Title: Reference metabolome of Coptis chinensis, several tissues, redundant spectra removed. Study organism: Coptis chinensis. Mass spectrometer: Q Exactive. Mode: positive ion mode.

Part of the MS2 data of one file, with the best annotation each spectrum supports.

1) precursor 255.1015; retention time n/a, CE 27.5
107.050	100 "C7H7O+ (C9H8O2 lost)"
123.044	11 "C7H7O2+ (C9H8O lost)"
143.049	10 "C10H7O+ (C6H8O2 lost)"
145.065	14 "C10H9O+ (C6H6O2 lost)"
161.060	26 "C10H9O2+ (C6H6O lost)"
195.081	5 "C14H11O+ (C2H4O2 lost)"
209.096	6 "C15H13O+ (CH2O2 lost)"
223.076	10 "C15H11O2+ (CH4O lost)"
237.091	8 "C16H13O2+ (H2O lost)"
255.101	65 "C16H15O3+ precursor"
Call: Ion C16H15O3+, likely [M+H]+ of C16H14O3; structure open. Confidence 0.74.

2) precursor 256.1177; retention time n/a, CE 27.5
93.070	5 "C7H9+ (C5H9NO5 lost)"
121.065	100 "C8H9O+ (C4H9NO4 lost)"
140.071	7 "C7H10NO2+ (C5H8O3 lost)"
210.113	7 "C11H16NO3+ (CH2O2 lost)"
256.118	43 "C12H18NO5+ precursor"
Call: Composition C12H18NO5+; not identified further. Class: Carboxylic acids and derivatives. Confidence 1.00.

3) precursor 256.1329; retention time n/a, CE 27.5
91.055	100 "C7H7+ (C9H11NO2 lost)"
123.044	14 "C7H7O2+ (C9H11N lost)"
129.070	11 "C10H9+ (C6H9NO2 lost)"
143.049	6 "C10H7O+ (C6H11NO lost)"
161.060	22 "C10H9O2+ (C6H9N lost)"
164.070	4 "C9H10NO2+ (C7H8 lost)"
193.101	5 "C15H13+ (CH5NO2 lost)"
221.096	11 "C16H13O+ (H2O + NH3 lost)"
239.107	45 "C16H15O2+ (NH3 lost)"
256.133	59 "C16H18NO2+ precursor"
Call: Composition C16H18NO2+; not identified further. Class: Isoquinolines and derivatives. Confidence 1.00.

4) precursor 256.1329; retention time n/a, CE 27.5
120.131	4
121.065	9 "C8H9O+ (C8H9NO lost)"
212.107	20 "C14H14NO+ (C2H4O lost)"
213.050	5
240.102	31 "C15H14NO2+ (CH4 lost)"
241.109	43 "C15H15NO2+•"
256.133	100 "C16H18NO2+ precursor"
Call: Composition C16H18NO2+; not identified further. Confidence 0.98.
Possible structures for C16H17NO2 [M+H]+ (probability): 14% 3-(cyclopenten-1-yl)-6,7-dimethoxyquinoline, COc1cc2cc(C3=CCCC3)cnc2cc1OC; 4% Carbazomycin A, COc1c(C)c(C)c2[nH]c3ccccc3c2c1OC; 4% N-Methylschinifoline, C=C(C)C=Cc1c(OC)c2ccccc2n(C)c1=O; 78% none of these

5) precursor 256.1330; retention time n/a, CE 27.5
91.055	100 "C7H7+ (C9H11NO2 lost)"
123.044	13 "C7H7O2+ (C9H11N lost)"
129.070	9 "C10H9+ (C6H9NO2 lost)"
143.049	6 "C10H7O+ (C6H11NO lost)"
161.060	17 "C10H9O2+ (C6H9N lost)"
164.071	5 "C9H10NO2+ (C7H8 lost)"
193.102	5 "C15H13+ (CH5NO2 lost)"
221.096	9 "C16H13O+ (H2O + NH3 lost)"
239.107	42 "C16H15O2+ (NH3 lost)"
256.133	55 "C16H18NO2+ precursor"
Call: Composition C16H18NO2+; not identified further. Class: Isoquinolines and derivatives. Confidence 1.00.

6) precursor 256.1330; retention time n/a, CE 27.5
91.055	100 "C7H7+ (C9H11NO2 lost)"
123.044	14 "C7H7O2+ (C9H11N lost)"
129.070	11 "C10H9+ (C6H9NO2 lost)"
143.049	6 "C10H7O+ (C6H11NO lost)"
161.060	19 "C10H9O2+ (C6H9N lost)"
193.101	5 "C15H13+ (CH5NO2 lost)"
221.096	8 "C16H13O+ (H2O + NH3 lost)"
239.107	40 "C16H15O2+ (NH3 lost)"
256.133	61 "C16H18NO2+ precursor"
Call: Composition C16H18NO2+; not identified further. Class: Isoquinolines and derivatives. Confidence 1.00.

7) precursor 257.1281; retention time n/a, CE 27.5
67.055	12 "C5H7+ (C10H10N2O2 lost)"
81.071	10 "C6H9+ (C9H8N2O2 lost)"
95.086	14 "C7H11+ (C8H6N2O2 lost)"
105.070	9 "C8H9+ (C7H8N2O2 lost)"
131.086	100 "C10H11+ (C5H6N2O2 lost)"
143.085	12 "C11H11+ (C4H6N2O2 lost)"
145.101	44 "C11H13+ (C4H4N2O2 lost)"
157.101	24 "C12H13+ (C3H4N2O2 lost)"
159.117	23 "C12H15+ (C3H2N2O2 lost)"
171.116	11 "C13H15+ (C2H2N2O2 lost)"
183.117	10 "C14H15+ (CH2N2O2 lost)"
184.112	6 "C13H14N+ (C2H3NO2 lost)"
185.132	6 "C14H17+ (CN2O2 lost)"
197.133	12
200.095	11 "C12H12N2O+•"
212.107	15 "C14H14NO+ (CH3NO lost)"
228.089	20 "C13H12N2O2+•"
229.099	17
229.134	53 "C14H17N2O+ (CO lost)"
239.179	15
242.105	34 "C14H14N2O2+•"
257.129	88 "C15H17N2O2+ precursor"
Call: Composition C15H17N2O2+; not identified further. Confidence 1.00.

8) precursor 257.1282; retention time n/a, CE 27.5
67.055	7 "C5H7+ (C10H10N2O2 lost)"
81.071	8 "C6H9+ (C9H8N2O2 lost)"
95.086	10 "C7H11+ (C8H6N2O2 lost)"
122.060	3 "C7H8NO+ (C8H9NO lost)"
131.086	3 "C10H11+ (C5H6N2O2 lost)"
145.101	10 "C11H13+ (C4H4N2O2 lost)"
184.112	8 "C13H14N+ (C2H3NO2 lost)"
185.134	5 "C14H17+ (CN2O2 lost)"
197.084	7
200.095	10 "C12H12N2O+•"
201.139	15 "C13H17N2+ (C2O2 lost)"
212.107	17 "C14H14NO+ (CH3NO lost)"
213.065	5
214.108	10
227.082	3 "C13H11N2O2+ (C2H6 lost)"
228.089	11 "C13H12N2O2+•"
229.098	21 "C13H13N2O2+ (C2H4 lost)"
229.133	74 "C14H17N2O+ (CO lost)"
239.180	3
241.098	3 "C14H13N2O2+ (CH4 lost)"
242.105	17 "C14H14N2O2+•"
257.128	100 "C15H17N2O2+ precursor"
Call: Composition C15H17N2O2+; not identified further. Confidence 1.00.

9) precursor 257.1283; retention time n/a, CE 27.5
85.065	1 "C5H9O+ (C10H8N2O lost)"
121.065	1 "C8H9O+ (C7H8N2O lost)"
137.060	1 "C8H9O2+ (C7H8N2 lost)"
177.091	1 "C11H13O2+ (C4H4N2 lost)"
229.097	4 "C13H13N2O2+ (C2H4 lost)"
257.128	100 "C15H17N2O2+ precursor"
Call: Composition C15H17N2O2+; not identified further. Confidence 1.00.

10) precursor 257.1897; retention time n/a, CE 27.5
81.071	11 "C6H9+ (C12H16O lost)"
95.086	10 "C7H11+ (C11H14O lost)"
105.070	12 "C8H9+ (C10H16O lost)"
107.086	9 "C8H11+ (C10H14O lost)"
117.070	22 "C9H9+ (C9H16O lost)"
119.086	11 "C9H11+ (C9H14O lost)"
121.101	15 "C9H13+ (C9H12O lost)"
129.070	17 "C10H9+ (C8H16O lost)"
131.086	34 "C10H11+ (C8H14O lost)"
143.085	18 "C11H11+ (C7H14O lost)"
145.101	46 "C11H13+ (C7H12O lost)"
157.101	26 "C12H13+ (C6H12O lost)"
159.117	46 "C12H15+ (C6H10O lost)"
169.101	14 "C13H13+ (C5H12O lost)"
171.117	19 "C13H15+ (C5H10O lost)"
173.133	19 "C13H17+ (C5H8O lost)"
183.117	19 "C14H15+ (C4H10O lost)"
185.132	47 "C14H17+ (C4H8O lost)"
197.133	15 "C15H17+ (C3H8O lost)"
199.147	10
239.179	36 "C18H23+ (H2O lost)"
257.190	100 "C18H25O+ precursor"
Call: Composition C18H25O+; not identified further. Confidence 1.00.

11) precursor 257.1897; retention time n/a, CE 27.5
67.055	23 "C5H7+ (C13H18O lost)"
81.071	22 "C6H9+ (C12H16O lost)"
95.086	23 "C7H11+ (C11H14O lost)"
105.070	11 "C8H9+ (C10H16O lost)"
117.070	19 "C9H9+ (C9H16O lost)"
119.086	13 "C9H11+ (C9H14O lost)"
129.070	14 "C10H9+ (C8H16O lost)"
131.086	45 "C10H11+ (C8H14O lost)"
143.085	15 "C11H11+ (C7H14O lost)"
145.101	67 "C11H13+ (C7H12O lost)"
147.117	11 "C11H15+ (C7H10O lost)"
157.102	19 "C12H13+ (C6H12O lost)"
159.117	31 "C12H15+ (C6H10O lost)"
169.101	13 "C13H13+ (C5H12O lost)"
171.117	17 "C13H15+ (C5H10O lost)"
173.133	19 "C13H17+ (C5H8O lost)"
183.117	21 "C14H15+ (C4H10O lost)"
185.133	21 "C14H17+ (C4H8O lost)"
197.133	19 "C15H17+ (C3H8O lost)"
199.148	11 "C15H19+ (C3H6O lost)"
239.179	24 "C18H23+ (H2O lost)"
257.191	100 "C18H25O+ precursor"
Call: Composition C18H25O+; not identified further. Confidence 1.00.

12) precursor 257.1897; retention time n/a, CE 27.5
67.055	31 "C5H7+ (C13H18O lost)"
81.071	24 "C6H9+ (C12H16O lost)"
91.055	15 "C7H7+ (C11H18O lost)"
95.086	15 "C7H11+ (C11H14O lost)"
105.070	15 "C8H9+ (C10H16O lost)"
117.070	37 "C9H9+ (C9H16O lost)"
121.101	17 "C9H13+ (C9H12O lost)"
129.070	42 "C10H9+ (C8H16O lost)"
131.086	86 "C10H11+ (C8H14O lost)"
133.101	15 "C10H13+ (C8H12O lost)"
141.070	15 "C11H9+ (C7H16O lost)"
143.086	36 "C11H11+ (C7H14O lost)"
145.101	91 "C11H13+ (C7H12O lost)"
157.101	38 "C12H13+ (C6H12O lost)"
159.117	70 "C12H15+ (C6H10O lost)"
169.101	19 "C13H13+ (C5H12O lost)"
171.117	53 "C13H15+ (C5H10O lost)"
173.132	35 "C13H17+ (C5H8O lost)"
183.117	53 "C14H15+ (C4H10O lost)"
197.132	32 "C15H17+ (C3H8O lost)"
239.179	59 "C18H23+ (H2O lost)"
257.190	100 "C18H25O+ precursor"
Call: Composition C18H25O+; not identified further. Confidence 1.00.
